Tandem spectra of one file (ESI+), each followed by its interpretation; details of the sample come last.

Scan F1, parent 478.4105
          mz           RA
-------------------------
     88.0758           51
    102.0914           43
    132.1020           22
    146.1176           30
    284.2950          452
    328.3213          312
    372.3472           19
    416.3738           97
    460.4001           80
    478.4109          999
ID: Likely formula C26H55NO6 ([M+H]+, ion C26H56NO6+). Retention time: 9.9 min.
Chance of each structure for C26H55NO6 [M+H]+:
  CCCCCCCCCCCCCCN(CCOCCO)CCOCCOCCOCCO (in silico) (0.05)
  CCCCCCCCCCCCCCN(CCOCCOCCO)CCOCCOCCO (in silico) (0.05)
  other (0.90)
Peak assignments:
  88.0758 C4H10NO+
  102.0914 C5H12NO+
  132.1020 C6H14NO2+
  146.1176 C7H16NO2+
  284.2950 C18H38NO+
  328.3213 C20H42NO2+
  372.3472 C22H46NO3+
  416.3738 C24H50NO4+ (C2H6O2 lost)
  460.4001 C26H54NO5+ (H2O lost)
  478.4109 C26H56NO6+ (precursor)

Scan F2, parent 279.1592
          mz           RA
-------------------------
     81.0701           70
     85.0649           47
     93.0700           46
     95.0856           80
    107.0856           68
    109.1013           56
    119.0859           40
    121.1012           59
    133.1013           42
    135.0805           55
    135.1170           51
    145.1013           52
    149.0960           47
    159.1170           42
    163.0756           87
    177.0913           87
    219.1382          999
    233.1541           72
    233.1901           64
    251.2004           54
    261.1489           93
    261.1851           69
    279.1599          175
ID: Likely formula C16H22O4 ([M+H]+, ion C16H23O4+). Retention time: 9.8 min.
Peak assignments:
  81.0701 C6H9+
  85.0649 C5H9O+
  93.0700 C7H9+
  95.0856 C7H11+
  107.0856 C8H11+
  109.1013 C8H13+
  119.0859 C9H11+
  121.1012 C9H13+
  133.1013 C10H13+
  135.0805 C9H11O+
  135.1170 C10H15+
  145.1013 C11H13+
  149.0960 C10H13O+
  159.1170 C12H15+
  163.0756 C10H11O2+
  177.0913 C11H13O2+
  219.1382 C14H19O2+ (C2H4O2 lost)
  233.1541 C15H21O2+ (CH2O2 lost)
  261.1489 C16H21O3+ (H2O lost)
  279.1599 C16H23O4+ (precursor)

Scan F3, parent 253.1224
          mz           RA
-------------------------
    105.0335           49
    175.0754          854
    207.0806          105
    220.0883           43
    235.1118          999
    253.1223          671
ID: Likely formula C17H16O2 ([M+H]+, ion C17H17O2+). Retention time: 9.9 min.
Peak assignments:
  105.0335 C7H5O+
  175.0754 C11H11O2+ (C6H6 lost)
  207.0806 C15H11O+ (C2H6O lost)
  235.1118 C17H15O+ (H2O lost)
  253.1223 C17H17O2+ (precursor)

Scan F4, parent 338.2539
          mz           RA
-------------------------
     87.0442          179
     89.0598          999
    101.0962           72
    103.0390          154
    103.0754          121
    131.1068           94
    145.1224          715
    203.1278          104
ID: Likely formula C16H32O6 ([M+NH4]+, ion C16H36NO6+). Retention time: 9.9 min.
Chance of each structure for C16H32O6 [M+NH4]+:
  2-(2-butoxyethoxy)ethyl 2-(2-butoxyethoxy)acetate, CCCCOCCOCCOC(=O)COCCOCCCC (0.46)
  other (0.54)
Peak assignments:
  87.0442 C4H7O2+
  89.0598 C4H9O2+
  101.0962 C6H13O+
  103.0390 C4H7O3+
  103.0754 C5H11O2+
  131.1068 C7H15O2+
  145.1224 C8H17O2+

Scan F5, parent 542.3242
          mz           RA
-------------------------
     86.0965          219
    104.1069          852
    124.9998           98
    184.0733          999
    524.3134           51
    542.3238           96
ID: [M+H]+ of LPC 20:5, C28H48NO7P (rule-based lipid annotation). Retention time: 9.8 min.
Peak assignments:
  86.0965 C5H12N+
  104.1069 C5H14NO+
  124.9998 C2H6O4P+
  184.0733 C5H15NO4P+
  524.3134 C28H47NO6P+ (H2O lost)
  542.3238 C28H49NO7P+ (precursor)

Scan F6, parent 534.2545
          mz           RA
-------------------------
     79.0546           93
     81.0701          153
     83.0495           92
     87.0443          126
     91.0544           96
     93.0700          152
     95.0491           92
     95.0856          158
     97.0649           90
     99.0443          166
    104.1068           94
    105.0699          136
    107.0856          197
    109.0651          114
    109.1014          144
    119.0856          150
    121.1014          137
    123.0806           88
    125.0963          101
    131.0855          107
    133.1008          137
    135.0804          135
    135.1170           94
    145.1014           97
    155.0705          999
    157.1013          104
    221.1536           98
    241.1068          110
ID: Composition C24H40NO12+; not identified further. Retention time: 9.9 min.
Peak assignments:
  79.0546 C6H7+
  81.0701 C6H9+
  83.0495 C5H7O+
  87.0443 C4H7O2+
  91.0544 C7H7+
  93.0700 C7H9+
  95.0491 C6H7O+
  95.0856 C7H11+
  97.0649 C6H9O+
  99.0443 C5H7O2+
  105.0699 C8H9+
  107.0856 C8H11+
  109.0651 C7H9O+
  109.1014 C8H13+
  119.0856 C9H11+
  121.1014 C9H13+
  123.0806 C8H11O+
  125.0963 C8H13O+
  131.0855 C10H11+
  133.1008 C10H13+
  135.0804 C9H11O+
  135.1170 C10H15+
  145.1014 C11H13+
  155.0705 C8H11O3+
  157.1013 C12H13+
  221.1536 C14H21O2+
  241.1068 C12H17O5+

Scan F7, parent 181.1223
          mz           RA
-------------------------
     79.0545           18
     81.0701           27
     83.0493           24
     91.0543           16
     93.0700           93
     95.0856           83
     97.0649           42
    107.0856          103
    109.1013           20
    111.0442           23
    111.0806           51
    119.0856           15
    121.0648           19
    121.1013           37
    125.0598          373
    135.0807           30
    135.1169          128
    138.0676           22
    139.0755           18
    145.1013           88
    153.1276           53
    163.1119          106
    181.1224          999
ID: Composition C11H17O2+; not identified further. Retention time: 10.1 min.
Peak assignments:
  79.0545 C6H7+
  81.0701 C6H9+
  83.0493 C5H7O+ (C6H10O lost)
  91.0543 C7H7+ (C4H10O2 lost)
  93.0700 C7H9+ (C4H8O2 lost)
  95.0856 C7H11+ (C4H6O2 lost)
  97.0649 C6H9O+ (C5H8O lost)
  107.0856 C8H11+ (C3H6O2 lost)
  109.1013 C8H13+ (C3H4O2 lost)
  111.0442 C6H7O2+ (C5H10 lost)
  111.0806 C7H11O+ (C4H6O lost)
  119.0856 C9H11+ (C2H6O2 lost)
  121.0648 C8H9O+ (C3H8O lost)
  121.1013 C9H13+ (C2H4O2 lost)
  125.0598 C7H9O2+ (C4H8 lost)
  135.0807 C9H11O+ (C2H6O lost)
  135.1169 C10H15+ (CH2O2 lost)
  139.0755 C8H11O2+ (C3H6 lost)
  145.1013 C11H13+ (2 H2O lost)
  153.1276 C10H17O+ (CO lost)
  163.1119 C11H15O+ (H2O lost)
  181.1224 C11H17O2+ (precursor)

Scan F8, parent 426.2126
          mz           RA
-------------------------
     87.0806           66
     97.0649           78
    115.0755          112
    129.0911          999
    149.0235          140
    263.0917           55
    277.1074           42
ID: Tentative composition C21H32NO8+. Another ion of the same compound would help confirm this. Retention time: 10.0 min.
Peak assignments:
  87.0806 C5H11O+
  97.0649 C6H9O+
  115.0755 C6H11O2+
  129.0911 C7H13O2+
  149.0235 C8H5O3+
  263.0917 C14H15O5+
  277.1074 C15H17O5+

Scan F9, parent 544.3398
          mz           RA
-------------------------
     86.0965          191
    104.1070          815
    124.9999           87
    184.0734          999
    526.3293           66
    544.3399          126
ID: LPC 20:4, C28H50NO7P, [M+H]+; lysophosphatidylcholine by its class-specific fragments. Retention time: 10.1 min.
Peak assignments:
  86.0965 C5H12N+
  104.1070 C5H14NO+
  124.9999 C2H6O4P+
  184.0734 C5H15NO4P+
  526.3293 C28H49NO6P+ (H2O lost)
  544.3399 C28H51NO7P+ (precursor)

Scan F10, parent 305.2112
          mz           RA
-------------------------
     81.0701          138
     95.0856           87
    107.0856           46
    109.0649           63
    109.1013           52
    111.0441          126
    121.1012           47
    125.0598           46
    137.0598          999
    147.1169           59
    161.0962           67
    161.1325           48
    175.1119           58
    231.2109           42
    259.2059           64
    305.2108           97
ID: Composition C19H29O3+; not identified further. Retention time: 9.8 min.
Peak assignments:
  81.0701 C6H9+
  95.0856 C7H11+
  107.0856 C8H11+
  109.0649 C7H9O+
  109.1013 C8H13+
  111.0441 C6H7O2+
  121.1012 C9H13+
  125.0598 C7H9O2+
  137.0598 C8H9O2+
  147.1169 C11H15+
  161.0962 C11H13O+
  161.1325 C12H17+
  175.1119 C12H15O+
  231.2109 C17H27+ (C2H2O3 lost)
  259.2059 C18H27O+ (CH2O2 lost)
  305.2108 C19H29O3+ (precursor)

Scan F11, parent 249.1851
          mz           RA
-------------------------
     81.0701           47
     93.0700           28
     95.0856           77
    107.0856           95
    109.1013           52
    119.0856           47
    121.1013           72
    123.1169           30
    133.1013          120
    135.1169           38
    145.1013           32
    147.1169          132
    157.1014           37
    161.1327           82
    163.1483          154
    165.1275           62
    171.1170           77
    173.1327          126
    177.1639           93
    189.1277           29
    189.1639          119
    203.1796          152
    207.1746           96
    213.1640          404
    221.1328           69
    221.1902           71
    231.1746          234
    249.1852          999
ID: Composition C16H25O2+; not identified further. Retention time: 10.0 min.
Peak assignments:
  81.0701 C6H9+
  93.0700 C7H9+
  95.0856 C7H11+
  107.0856 C8H11+
  109.1013 C8H13+
  119.0856 C9H11+
  121.1013 C9H13+
  123.1169 C9H15+
  133.1013 C10H13+
  135.1169 C10H15+
  145.1013 C11H13+
  147.1169 C11H15+
  161.1327 C12H17+ (C4H8O2 lost)
  163.1483 C12H19+ (C4H6O2 lost)
  165.1275 C11H17O+ (C5H8O lost)
  171.1170 C13H15+ (C3H10O2 lost)
  173.1327 C13H17+ (C3H8O2 lost)
  177.1639 C13H21+ (C3H4O2 lost)
  189.1277 C13H17O+ (C3H8O lost)
  189.1639 C14H21+ (C2H4O2 lost)
  203.1796 C15H23+ (CH2O2 lost)
  207.1746 C14H23O+ (C2H2O lost)
  213.1640 C16H21+ (2 H2O lost)
  221.1902 C15H25O+ (CO lost)
  231.1746 C16H23O+ (H2O lost)
  249.1852 C16H25O2+ (precursor)

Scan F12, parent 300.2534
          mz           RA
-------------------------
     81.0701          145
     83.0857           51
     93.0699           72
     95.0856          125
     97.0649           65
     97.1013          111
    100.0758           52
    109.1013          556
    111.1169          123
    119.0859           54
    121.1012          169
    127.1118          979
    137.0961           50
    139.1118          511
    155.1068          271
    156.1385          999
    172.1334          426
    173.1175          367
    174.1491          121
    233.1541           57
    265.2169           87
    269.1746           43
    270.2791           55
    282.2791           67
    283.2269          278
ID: Composition C17H34NO3+; not identified further. Retention time: 10.1 min.
Peak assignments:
  81.0701 C6H9+
  83.0857 C6H11+
  93.0699 C7H9+
  95.0856 C7H11+
  97.0649 C6H9O+
  97.1013 C7H13+
  100.0758 C5H10NO+
  109.1013 C8H13+
  111.1169 C8H15+
  119.0859 C9H11+
  121.1012 C9H13+
  127.1118 C8H15O+
  137.0961 C9H13O+
  139.1118 C9H15O+
  155.1068 C9H15O2+
  156.1385 C9H18NO+
  172.1334 C9H18NO2+
  173.1175 C9H17O3+
  174.1491 C9H20NO2+
  265.2169 C17H29O2+ (H2O + NH3 lost)
  283.2269 C17H31O3+ (NH3 lost)

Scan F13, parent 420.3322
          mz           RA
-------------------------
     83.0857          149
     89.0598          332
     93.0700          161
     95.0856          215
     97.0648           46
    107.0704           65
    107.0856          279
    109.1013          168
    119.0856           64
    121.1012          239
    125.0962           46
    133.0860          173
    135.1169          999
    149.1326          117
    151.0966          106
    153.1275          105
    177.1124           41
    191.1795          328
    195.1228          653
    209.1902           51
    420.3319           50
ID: Likely formula C22H42O6 ([M+NH4]+, ion C22H46NO6+). Retention time: 9.8 min.
Peak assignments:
  83.0857 C6H11+
  93.0700 C7H9+
  95.0856 C7H11+
  97.0648 C6H9O+
  107.0704 C4H11O3+
  107.0856 C8H11+
  109.1013 C8H13+
  119.0856 C9H11+
  121.1012 C9H13+
  125.0962 C8H13O+
  135.1169 C10H15+
  149.1326 C11H17+
  151.0966 C6H15O4+
  153.1275 C10H17O+
  191.1795 C14H23+
  195.1228 C8H19O5+
  209.1902 C14H25O+
  420.3319 C22H46NO6+ (precursor)

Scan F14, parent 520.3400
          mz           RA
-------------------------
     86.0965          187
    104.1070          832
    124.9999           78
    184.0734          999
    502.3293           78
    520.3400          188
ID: lysophosphatidylcholine; LPC 18:2; C26H50NO7P; [M+H]+. The chain is known only by its carbons and double bonds. Retention time: 10.1 min.
Peak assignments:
  86.0965 C5H12N+
  104.1070 C5H14NO+
  124.9999 C2H6O4P+
  184.0734 C5H15NO4P+
  502.3293 C26H49NO6P+ (H2O lost)
  520.3400 C26H51NO7P+ (precursor)

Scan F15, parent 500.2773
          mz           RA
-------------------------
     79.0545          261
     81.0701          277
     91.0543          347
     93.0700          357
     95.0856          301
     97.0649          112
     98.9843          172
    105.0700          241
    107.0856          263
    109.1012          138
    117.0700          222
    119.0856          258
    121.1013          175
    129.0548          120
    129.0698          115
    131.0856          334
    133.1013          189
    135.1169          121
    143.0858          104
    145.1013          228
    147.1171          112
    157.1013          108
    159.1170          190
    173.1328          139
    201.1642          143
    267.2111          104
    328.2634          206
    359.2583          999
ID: lysophosphatidylethanolamine; LPE 20:5; C25H42NO7P; [M+H]+. Retention time: 9.9 min.
Peak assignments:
  79.0545 C6H7+
  81.0701 C6H9+
  91.0543 C7H7+
  93.0700 C7H9+
  95.0856 C7H11+
  97.0649 C6H9O+
  98.9843 H4O4P+
  105.0700 C8H9+
  107.0856 C8H11+
  109.1012 C8H13+
  117.0700 C9H9+
  119.0856 C9H11+
  121.1013 C9H13+
  129.0548 C6H9O3+
  129.0698 C10H9+
  131.0856 C10H11+
  133.1013 C10H13+
  135.1169 C10H15+
  143.0858 C11H11+
  145.1013 C11H13+
  147.1171 C11H15+
  157.1013 C12H13+
  159.1170 C12H15+
  173.1328 C13H17+
  201.1642 C15H21+
  267.2111 C20H27+
  328.2634 C22H34NO+
  359.2583 C23H35O3+

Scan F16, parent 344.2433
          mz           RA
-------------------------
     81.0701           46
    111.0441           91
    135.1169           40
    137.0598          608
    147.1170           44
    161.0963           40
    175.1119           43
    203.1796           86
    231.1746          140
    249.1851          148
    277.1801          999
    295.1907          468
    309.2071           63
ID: Composition C18H34NO5+; not identified further. Retention time: 10.1 min.
Peak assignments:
  81.0701 C6H9+
  111.0441 C6H7O2+
  135.1169 C10H15+
  137.0598 C8H9O2+
  147.1170 C11H15+
  161.0963 C11H13O+
  175.1119 C12H15O+
  203.1796 C15H23+
  231.1746 C16H23O+
  249.1851 C16H25O2+ (C2H9NO3 lost)
  277.1801 C17H25O3+ (CH9NO2 lost)
  295.1907 C17H27O4+ (CH7NO lost)
  309.2071 C18H29O4+ (H2O + NH3 lost)

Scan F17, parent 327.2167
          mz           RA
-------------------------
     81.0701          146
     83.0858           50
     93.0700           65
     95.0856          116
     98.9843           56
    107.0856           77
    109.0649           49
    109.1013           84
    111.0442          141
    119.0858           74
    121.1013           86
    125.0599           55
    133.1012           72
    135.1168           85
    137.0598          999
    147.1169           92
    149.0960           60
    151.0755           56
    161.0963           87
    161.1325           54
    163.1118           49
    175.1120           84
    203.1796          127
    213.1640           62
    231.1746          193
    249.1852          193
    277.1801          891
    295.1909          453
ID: Composition C18H31O5+; not identified further. Retention time: 10.1 min.
Peak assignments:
  81.0701 C6H9+
  83.0858 C6H11+
  93.0700 C7H9+
  95.0856 C7H11+
  107.0856 C8H11+
  109.0649 C7H9O+
  109.1013 C8H13+
  111.0442 C6H7O2+
  119.0858 C9H11+
  121.1013 C9H13+
  125.0599 C7H9O2+
  133.1012 C10H13+
  135.1168 C10H15+
  137.0598 C8H9O2+
  147.1169 C11H15+
  149.0960 C10H13O+
  151.0755 C9H11O2+
  161.0963 C11H13O+
  161.1325 C12H17+
  163.1118 C11H15O+
  175.1120 C12H15O+
  203.1796 C15H23+
  213.1640 C16H21+
  231.1746 C16H23O+ (C2H8O4 lost)
  249.1852 C16H25O2+ (C2H6O3 lost)
  277.1801 C17H25O3+ (CH6O2 lost)
  295.1909 C17H27O4+ (CH4O lost)

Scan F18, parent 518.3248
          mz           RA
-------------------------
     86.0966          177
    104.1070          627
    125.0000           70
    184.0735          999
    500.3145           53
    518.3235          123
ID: Level 3: LPC 18:3 | C26H48NO7P | [M+H]+. Double-bond position and branching are not determined. Retention time: 9.8 min.
Peak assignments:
  86.0966 C5H12N+
  104.1070 C5H14NO+
  125.0000 C2H6O4P+
  184.0735 C5H15NO4P+
  500.3145 C26H47NO6P+ (H2O lost)
  518.3235 C26H49NO7P+ (precursor)

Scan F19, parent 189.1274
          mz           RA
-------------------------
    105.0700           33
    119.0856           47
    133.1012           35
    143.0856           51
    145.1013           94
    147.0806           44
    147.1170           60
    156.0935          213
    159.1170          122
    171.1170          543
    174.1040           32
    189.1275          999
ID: Composition C13H17O+; not identified further. Retention time: 9.9 min.
Peak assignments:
  105.0700 C8H9+ (C5H8O lost)
  119.0856 C9H11+ (C4H6O lost)
  133.1012 C10H13+ (C3H4O lost)
  143.0856 C11H11+ (C2H6O lost)
  145.1013 C11H13+ (C2H4O lost)
  147.0806 C10H11O+ (C3H6 lost)
  147.1170 C11H15+ (C2H2O lost)
  156.0935 C12H12+•
  159.1170 C12H15+ (CH2O lost)
  171.1170 C13H15+ (H2O lost)
  189.1275 C13H17O+ (precursor)

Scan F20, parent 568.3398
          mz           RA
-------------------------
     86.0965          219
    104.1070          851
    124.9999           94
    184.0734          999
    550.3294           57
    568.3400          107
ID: Level 3: LPC 22:6 | C30H50NO7P | [M+H]+. Double-bond position and branching are not determined. Retention time: 10.1 min.
Peak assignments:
  86.0965 C5H12N+
  104.1070 C5H14NO+
  124.9999 C2H6O4P+
  184.0734 C5H15NO4P+
  550.3294 C30H49NO6P+ (H2O lost)
  568.3400 C30H51NO7P+ (precursor)

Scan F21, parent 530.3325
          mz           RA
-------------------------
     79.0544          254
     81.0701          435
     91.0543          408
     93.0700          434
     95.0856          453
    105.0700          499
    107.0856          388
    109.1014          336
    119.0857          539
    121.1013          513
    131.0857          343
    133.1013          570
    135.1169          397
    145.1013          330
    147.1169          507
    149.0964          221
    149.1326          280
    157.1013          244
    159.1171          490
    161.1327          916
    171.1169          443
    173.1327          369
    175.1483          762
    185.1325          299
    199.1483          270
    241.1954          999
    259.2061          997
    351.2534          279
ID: Likely formula C27H44O9 ([M+NH4]+, ion C27H48NO9+). Retention time: 10.0 min.
Peak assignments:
  79.0544 C6H7+
  81.0701 C6H9+
  91.0543 C7H7+
  93.0700 C7H9+
  95.0856 C7H11+
  105.0700 C8H9+
  107.0856 C8H11+
  109.1014 C8H13+
  119.0857 C9H11+
  121.1013 C9H13+
  131.0857 C10H11+
  133.1013 C10H13+
  135.1169 C10H15+
  145.1013 C11H13+
  147.1169 C11H15+
  149.0964 C10H13O+
  149.1326 C11H17+
  157.1013 C12H13+
  159.1171 C12H15+
  161.1327 C12H17+
  171.1169 C13H15+
  173.1327 C13H17+
  175.1483 C13H19+
  185.1325 C14H17+
  199.1483 C15H19+
  241.1954 C18H25+
  259.2061 C18H27O+
  351.2534 C21H35O4+

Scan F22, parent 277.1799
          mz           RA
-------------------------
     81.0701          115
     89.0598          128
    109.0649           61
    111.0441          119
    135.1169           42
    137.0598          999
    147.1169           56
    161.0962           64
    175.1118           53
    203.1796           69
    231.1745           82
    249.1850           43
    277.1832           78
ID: Composition C17H25O3+; not identified further. May be an in-source fragment of F16. Retention time: 10.1 min.
Peak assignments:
  81.0701 C6H9+
  109.0649 C7H9O+
  111.0441 C6H7O2+
  135.1169 C10H15+
  137.0598 C8H9O2+
  147.1169 C11H15+
  161.0962 C11H13O+
  175.1118 C12H15O+
  203.1796 C15H23+ (C2H2O3 lost)
  231.1745 C16H23O+ (CH2O2 lost)
  249.1850 C16H25O2+ (CO lost)
  277.1832 C17H25O3+ (precursor)

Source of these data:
Source given for the study: environmental samples
Mass spectrometer: Q Exactive
Study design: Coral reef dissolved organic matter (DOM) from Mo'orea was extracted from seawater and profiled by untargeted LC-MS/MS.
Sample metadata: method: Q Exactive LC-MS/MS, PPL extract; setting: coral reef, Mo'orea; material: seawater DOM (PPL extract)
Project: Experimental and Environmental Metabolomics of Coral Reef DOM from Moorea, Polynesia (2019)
